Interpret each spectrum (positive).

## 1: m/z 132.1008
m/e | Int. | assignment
58.065 | 100 | C3H8N+ (C3H6O2 lost)
59.073 | 42 | 
60.080 | 39 | C3H10N+ (C3H4O2 lost)
65.037 | 17 | C5H5+ (CH9NO2 lost)
69.068 | 13 | C5H9+ (CH5NO2 lost)
73.027 | 68 | C3H5O2+ (C3H9N lost)
79.051 | 25 | 
91.054 | 15 | 
107.049 | 15 | 
132.100 | 71 | C6H14NO2+ (precursor)
-> Ion formula C6H14NO2+; adduct and structure open. Retention time: 103 s.
Structure candidates, most likely first: (2-hydroxy-3-oxopropyl)-trimethylazanium, C[N+](C)(C)CC(O)C=O as [M]+: 18%; Beta-alanine betaine, C[N+](C)(C)CCC(=O)[O-] as [M+H]+: 14%; not listed: 68%

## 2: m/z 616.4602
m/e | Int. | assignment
57.070 | 31 | C4H9+
71.084 | 42 | C5H11+
85.102 | 32 | C6H13+
86.099 | 16 | 
87.046 | 14 | 
89.059 | 100 | C4H9O2+
90.062 | 16 | 
117.090 | 9 | C6H13O2+
133.085 | 22 | C6H13O3+
154.200 | 10 | 
-> C30H66NO11+; most likely C30H62O11 as [M+NH4]+. No structure assigned. Likely class: Organooxygen compounds. Retention time: 140 s.
Structure candidates for C30H62O11 [M+NH4]+, most likely first: CCCCCCCCCCOCCOCCOCCOCCOCCOCCOCCOCCOCCOCCO: 46%; not listed: 54%

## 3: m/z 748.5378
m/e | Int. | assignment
57.070 | 34 | C4H9+
71.085 | 4 | C5H11+
74.067 | 6 | 
85.101 | 30 | C6H13+
87.042 | 8 | C4H7O2+
89.059 | 100 | C4H9O2+
97.103 | 6 | 
117.089 | 7 | C6H13O2+
133.089 | 24 | 
177.112 | 8 | C8H17O4+
-> Ion formula C36H78NO14+; adduct and structure open. Likely class: Organooxygen compounds. Retention time: 139 s.

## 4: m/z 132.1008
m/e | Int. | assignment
58.064 | 100 | C3H8N+ (C3H6O2 lost)
59.072 | 55 | 
60.079 | 29 | C3H10N+ (C3H4O2 lost)
69.065 | 10 | 
73.027 | 30 | C3H5O2+ (C3H9N lost)
77.038 | 30 | 
91.055 | 14 | 
106.064 | 13 | 
115.002 | 10 | 
132.101 | 91 | C6H14NO2+ (precursor)
-> Ion formula C6H14NO2+; adduct and structure open. Retention time: 100 s.
Structure candidates, most likely first: (2-hydroxy-3-oxopropyl)-trimethylazanium, C[N+](C)(C)CC(O)C=O as [M]+: 18%; Beta-alanine betaine, C[N+](C)(C)CCC(=O)[O-] as [M+H]+: 14%; not listed: 68%

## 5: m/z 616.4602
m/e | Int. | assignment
83.084 | 4 | C6H11+
117.088 | 3 | 
131.069 | 5 | C6H11O3+
133.083 | 12 | 
177.110 | 12 | C8H17O4+
221.135 | 6 | 
229.213 | 5 | 
459.278 | 6 | C20H43O11+
599.429 | 15 | C30H63O11+ (NH3 lost)
616.465 | 100 | C30H66NO11+ (precursor)
-> C30H66NO11+; most likely C30H62O11 as [M+NH4]+. No structure assigned. Retention time: 140 s.
Structure candidates for C30H62O11 [M+NH4]+, most likely first: CCCCCCCCCCOCCOCCOCCOCCOCCOCCOCCOCCOCCOCCO: 53%; not listed: 47%

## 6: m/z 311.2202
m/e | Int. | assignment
55.053 | 88 | C4H7+
67.054 | 51 | C5H7+
81.070 | 66 | C6H9+
83.087 | 66 | 
97.101 | 100 | C7H13+
99.080 | 63 | C6H11O+
109.100 | 43 | C8H13+
111.043 | 42 | C6H7O2+
125.096 | 61 | C8H13O+
163.112 | 78 | C11H15O+
-> Ion formula C18H31O4+; adduct and structure open. Retention time: 121 s.

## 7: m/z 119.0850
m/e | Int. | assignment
51.022 | 40 | C4H3+ (C5H8 lost)
64.029 | 15 | 
65.036 | 40 | 
67.027 | 12 | 
74.917 | 9 | 
75.021 | 10 | 
77.037 | 100 | C6H5+ (C3H6 lost)
91.053 | 8 | C7H7+ (C2H4 lost)
103.055 | 12 | C8H7+ (CH4 lost)
-> Ion formula C9H11+; adduct and structure open. Retention time: 124 s.

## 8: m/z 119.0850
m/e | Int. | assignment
51.023 | 42 | C4H3+ (C5H8 lost)
52.026 | 12 | 
63.021 | 12 | C5H3+ (C4H8 lost)
65.040 | 60 | 
66.042 | 8 | 
67.027 | 11 | 
77.039 | 100 | C6H5+ (C3H6 lost)
78.045 | 27 | 
91.055 | 41 | C7H7+ (C2H4 lost)
103.054 | 18 | C8H7+ (CH4 lost)
-> Ion formula C9H11+; adduct and structure open. Retention time: 130 s.

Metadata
Organism: Antarctic bacteria
Mass spectrometer: Agilent QTOF
Treatment: sodium nitroprusside (SNP)
Title: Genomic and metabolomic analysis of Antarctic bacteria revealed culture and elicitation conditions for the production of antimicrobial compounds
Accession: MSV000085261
